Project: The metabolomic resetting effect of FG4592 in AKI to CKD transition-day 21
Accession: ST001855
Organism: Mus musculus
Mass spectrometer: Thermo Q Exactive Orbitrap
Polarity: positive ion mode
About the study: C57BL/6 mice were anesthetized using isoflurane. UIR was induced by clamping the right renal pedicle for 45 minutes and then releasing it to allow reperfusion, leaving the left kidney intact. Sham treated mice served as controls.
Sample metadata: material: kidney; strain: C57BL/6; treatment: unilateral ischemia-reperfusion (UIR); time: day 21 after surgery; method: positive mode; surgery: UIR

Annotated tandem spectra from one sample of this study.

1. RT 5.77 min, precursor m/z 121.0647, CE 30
91.0543   9 = C7H7+ (CH2O lost); 93.0701   32 = C7H9+ (CO lost); 103.0544   100 = C8H7+ (H2O lost); 104.0579   12
Annotation?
Ion formula C8H9O+; adduct and structure open.

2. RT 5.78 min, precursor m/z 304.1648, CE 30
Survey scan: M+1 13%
60.0815   100 = C3H10N+; 100.0395   13 = C4H6NO2+; 127.0389   37 = C6H7O3+; 128.0423   14; 146.0598   30 = C9H8NO+; 172.0755   18 = C11H10NO+; 199.0864   26 = C12H11N2O+; 201.1026   7 = C12H13N2O+; 245.0917   44 = C13H13N2O3+ (C3H9N lost); 304.1652   44 = precursor
Annotation?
Tentative composition C16H22N3O3+.

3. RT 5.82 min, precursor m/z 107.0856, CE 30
60.0450   10; 62.9905   49; 79.0546   100 = C6H7+ (C2H4 lost); 80.0579   5; 91.0545   22 = C7H7+ (CH4 lost); 95.0494   4; 105.0700   12; 107.0856   37 = precursor
What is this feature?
Ion formula C8H11+; adduct and structure open.

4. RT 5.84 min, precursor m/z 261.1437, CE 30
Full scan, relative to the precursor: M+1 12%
84.0812   35 = C5H10N+; 85.0287   7 = C4H5O2+; 86.0967   9 = C5H12N+; 129.1023   4 = C6H13N2O+; 156.1017   100 = C8H14NO2+; 214.1428   4; 219.1331   8
What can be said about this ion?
C11H21N2O5+; most likely C11H20N2O5 as [M+H]+. No structure assigned. Likely class: Carboxylic acids and derivatives.
Possible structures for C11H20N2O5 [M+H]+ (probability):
  CC(=O)NC(CCCCNC(=O)C(C)O)C(=O)O (in silico) (0.13)
  none of these (0.87)

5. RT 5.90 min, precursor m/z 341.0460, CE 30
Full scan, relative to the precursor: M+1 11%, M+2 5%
70.0657   4 = C4H8N+; 74.0064   17 = C2H4NS+; 120.0113   6 = C3H6NO2S+; 146.0268   8 = C5H8NO2S+; 148.0059   16 = C4H6NO3S+; 177.9984   6; 192.0322   100 = C6H10NO4S+; 194.0480   6 = C6H12NO4S+; 223.0197   4
What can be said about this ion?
C10H17N2O7S2+; most likely C10H16N2O7S2 as [M+H]+. No structure assigned. Likely class: Carboxylic acids and derivatives.
Possible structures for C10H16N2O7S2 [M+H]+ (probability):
  CC(O)C(=O)NC(CSSCC(NC=O)C(=O)O)C(=O)O (in silico) (0.12)
  none of these (0.88)

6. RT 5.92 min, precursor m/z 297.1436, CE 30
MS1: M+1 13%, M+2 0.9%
74.0064   5; 148.0059   13; 192.1015   50 = C11H14NO2+; 210.1120   8 = C11H16NO3+ (C3H5NO2 lost); 234.1118   11 = C13H16NO3+ (CH5NO2 lost); 255.1333   12 = C12H19N2O4+ (C2H2O lost); 262.1068   13 = C14H16NO4+ (H2O + NH3 lost); 279.1333   5 = C14H19N2O4+ (H2O lost); 280.1162   6; 297.1438   100 = precursor
Which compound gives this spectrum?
Ion formula C14H21N2O5+; adduct and structure open. This ion alone may not settle the call.

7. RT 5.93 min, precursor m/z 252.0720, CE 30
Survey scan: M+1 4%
104.1071   9; 136.0614   32; 137.0456   60 = C5H5N4O+; 162.0771   42 = C7H8N5+ (C2H2O4 lost); 188.0565   9 = C8H6N5O+ (CH2O2 + H2O lost); 192.0513   27 = C7H6N5O2+ (C2H4O2 lost); 193.0854   9; 206.0668   23 = C8H8N5O2+ (CH2O2 lost); 234.0616   20 = C9H8N5O3+ (H2O lost); 252.0721   100 = precursor
Identity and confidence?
Ion formula C9H10N5O4+; adduct and structure open. Likely class: Carboxylic acids and derivatives.

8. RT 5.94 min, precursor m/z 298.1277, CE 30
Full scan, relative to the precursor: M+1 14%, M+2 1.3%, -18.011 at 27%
120.0807   29 = C8H10N+; 131.0575   13; 192.1016   64 = C11H14NO2+; 193.1053   17; 198.0909   14 = C13H12NO+; 216.1013   18 = C13H14NO2+ (CH6O4 lost); 234.1120   94 = C13H16NO3+ (CH2O2 + H2O lost); 255.1330   14; 262.1069   100 = C14H16NO4+ (2 H2O lost); 280.1169   45
Which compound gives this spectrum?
C14H20NO6+; most likely C14H19NO6 as [M+H]+. No structure assigned. Likely class: Carboxylic acids and derivatives.
Possible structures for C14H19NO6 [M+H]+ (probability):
  O=C(O)C(Cc1ccccc1)NCC(=O)C(O)C(O)CO (0.22)
  O=C(O)C(Cc1ccccc1)NCC1(O)OCC(O)C1O (0.18)
  O=CC(NC(Cc1ccccc1)C(=O)O)C(O)C(O)CO (in silico) (0.03)
  none of these (0.57)
